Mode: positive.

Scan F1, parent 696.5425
121.102	3
135.116	3
184.074	6
245.223	4
250.253	13	C17H32N+
262.253	100	C18H32N+
263.257	26
264.260	4
272.255	4
280.265	9	C18H34NO+
438.505	3
504.476	5
516.479	24	C34H62NO2+
517.482	10
518.493	12	C34H64NO2+
519.503	3
534.496	4
597.482	8
599.500	8
600.508	3
601.513	5
603.538	5	C39H71O4+
-> Likely formula C40H73NO8 ([M+H]+, ion C40H74NO8+). Class: Sphingolipids. (p = 0.97). RT = 600 s

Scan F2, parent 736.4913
95.087	2
107.086	6	C8H11+
109.102	2
121.101	7	C9H13+
133.100	3
135.117	8	C10H15+
149.134	5	C11H17+
161.133	3
184.075	15	C5H15NO4P+
261.222	4	C18H29O+
304.265	9	C20H34NO+
305.269	3
306.280	2
335.259	4	C21H35O3+
337.275	2
592.583	4
595.362	3
595.473	100	C39H63O4+
596.476	43
597.478	8
599.502	2
601.515	3
-> The ion is C41H71NO8P+. Class: Glycerophospholipids. (p = 1.00). RT = 583 s

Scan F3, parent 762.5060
95.086	4	C7H11+
120.966	31
145.998	6	C2H6NNaO3P+
164.009	100	C2H8NNaO4P+
184.074	60
195.003	5	C3H9NaO6P+
263.233	5
439.224	12	C21H37NaO6P+
457.229	4
573.483	5
599.501	44	C37H68NaO4+
600.504	22
601.504	5
621.487	78	C39H66NaO4+
622.490	34
623.492	9
639.498	4
719.459	52
720.468	27
721.466	5
760.582	5
762.506	93	C41H74NNaO8P+ precursor
-> The ion is C41H74NNaO8P+. Class: Glycerophospholipids. (p = 0.95). RT = 651 s

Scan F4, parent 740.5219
95.085	3
123.120	3
137.130	3
161.134	2
164.013	2
245.227	3
263.239	11	C18H31O+
264.241	2
306.280	9	C20H36NO+
337.274	7	C21H37O3+
338.283	3
365.105	3
575.433	18
576.432	7
596.480	3
599.503	100	C39H67O4+
600.511	45	C35H71NO4P+
601.515	7
694.448	2
737.493	6
740.517	3	C41H75NO8P+ precursor
-> phosphatidylethanolamine; PE 36:4; C41H74NO8P; [M+H]+. Sum composition; the individual chains are not resolved. RT = 680 s

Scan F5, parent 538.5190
203.051	28
204.053	6
252.272	8
264.269	100	C18H34N+
265.273	16
282.278	32
535.322	8
536.611	59
-> ceramide; Cer 18:1;O2/16:0; C34H67NO3; [M+H]+. Double-bond positions are not determined. RT = 684 s

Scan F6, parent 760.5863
184.074	100	C5H15NO4P+
185.076	7
757.518	16
758.019	13
758.518	6
759.025	2
760.584	6	C42H83NO8P+ precursor
-> Lipid: PC 34:1 (C42H82NO8P, [M+H]+). Sum composition; the individual chains are not resolved. RT = 593 s

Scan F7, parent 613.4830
95.086	9	C7H11+
109.101	11	C8H13+
119.086	7	C9H11+
121.101	10	C9H13+
123.118	7
133.102	10	C10H13+
135.116	10
145.102	7	C11H13+
147.118	9	C11H15+
149.133	7	C11H17+
159.117	8	C12H15+
161.131	8
259.206	12	C18H27O+
261.221	20	C18H29O+
333.243	7	C21H33O3+
335.258	41	C21H35O3+
336.264	8
337.272	16
595.472	13	C39H63O4+
596.477	8
611.426	7
613.482	100	C39H65O5+ precursor
-> Likely formula C39H64O5 ([M+H]+, ion C39H65O5+). Class: Glycerolipids. (p = 0.94). RT = 610 s

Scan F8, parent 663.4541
383.142	6	C22H24O4P+
384.147	2
409.262	3
438.286	2
439.204	29	C26H32O4P+
440.208	9
467.312	2
495.267	100	C30H40O4P+
496.270	31
497.274	8
525.860	2
551.328	81
552.331	26
553.337	5
607.390	45
608.395	19
609.400	5
663.454	21	C42H64O4P+ precursor
-> Tris(2,4-di-tert-butylphenyl)phosphate, C42H63O4P, [M+H]+, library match (level 2). SMILES CC(C)(C)c1ccc(OP(=O)(Oc2ccc(C(C)(C)C)cc2C(C)(C)C)Oc2ccc(C(C)(C)C)cc2C(C)(C)C)c(C(C)(C)C)c1. Belongs to Organic acids and derivatives / Organic phosphoric acids and derivatives. RT = 708 s

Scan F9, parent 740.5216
109.101	3
123.117	3
263.239	9	C18H31O+
306.281	8	C20H36NO+
337.277	5
597.485	3
599.504	100	C39H67O4+
600.507	43
601.505	11
737.500	3
-> [M+H]+ of PE 36:4, C41H74NO8P (rule-based lipid annotation). Sum composition; the individual chains are not resolved. RT = 646 s

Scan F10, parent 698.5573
250.253	7	C17H32N+
256.264	2
262.253	100	C18H32N+
263.257	18
280.264	14	C18H34NO+
281.267	3
500.482	6
501.487	2
518.494	13	C34H64NO2+
519.497	5
680.545	6
681.545	3
-> Likely formula C40H75NO8 ([M+H]+, ion C40H76NO8+). Class: Sphingolipids. (p = 0.99). RT = 611 s

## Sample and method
Source given for the study: food metagenome
Mass spectrometer: maXis
Setting: solid material, frozen
Extract: ethanol-water (19:1)
Material: Strawberries_raw_with_sugar
Food category: food_source_plant
Method: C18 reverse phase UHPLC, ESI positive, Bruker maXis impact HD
Dataset: GFOP - Food - Beverage - Data set 1
Accession: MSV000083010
